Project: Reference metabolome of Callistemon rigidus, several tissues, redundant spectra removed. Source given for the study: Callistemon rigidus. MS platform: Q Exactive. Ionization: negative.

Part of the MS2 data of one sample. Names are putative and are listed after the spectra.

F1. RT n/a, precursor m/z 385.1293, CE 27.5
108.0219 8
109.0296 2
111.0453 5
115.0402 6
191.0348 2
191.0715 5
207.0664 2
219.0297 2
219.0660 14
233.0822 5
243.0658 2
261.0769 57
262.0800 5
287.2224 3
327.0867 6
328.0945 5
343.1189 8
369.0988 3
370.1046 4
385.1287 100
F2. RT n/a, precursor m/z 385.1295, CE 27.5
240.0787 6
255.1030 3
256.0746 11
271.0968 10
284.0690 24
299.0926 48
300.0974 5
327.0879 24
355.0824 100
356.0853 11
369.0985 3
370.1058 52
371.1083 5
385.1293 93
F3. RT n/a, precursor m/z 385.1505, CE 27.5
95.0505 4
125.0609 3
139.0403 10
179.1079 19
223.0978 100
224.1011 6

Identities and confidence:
F1 (385.1293): Composition C21H21O7-; not identified further.
Peak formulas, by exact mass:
108.0219 = C6H4O2-•
109.0296 = C6H5O2-
111.0453 = C6H7O2-
115.0402 = C5H7O3-
191.0715 = C11H11O3-
219.0660 = C12H11O4-
233.0822 = C13H13O4-
261.0769 = C14H13O5-
327.0867 = C18H15O6- loss of C3H6O
343.1189 = C19H19O6- loss of C2H2O
369.0988 = C20H17O7- loss of CH4
385.1287 = precursor
F2 (385.1295): Composition C21H21O7-; not identified further.
Peak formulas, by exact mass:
256.0746 = C15H12O4-•
284.0690 = C16H12O5-•
299.0926 = C17H15O5- loss of C4H6O2
327.0879 = C18H15O6- loss of C3H6O
355.0824 = C19H15O7- loss of C2H6
370.1058 = C20H18O7-•
385.1293 = precursor
F3 (385.1505): Ion C18H25O9-, likely [M-H]- of C18H26O9; structure open. Likely class: Organooxygen compounds. Confidence 0.98.
Peak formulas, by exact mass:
139.0403 = C7H7O3-
179.1079 = C11H15O2-
223.0978 = C12H15O4-
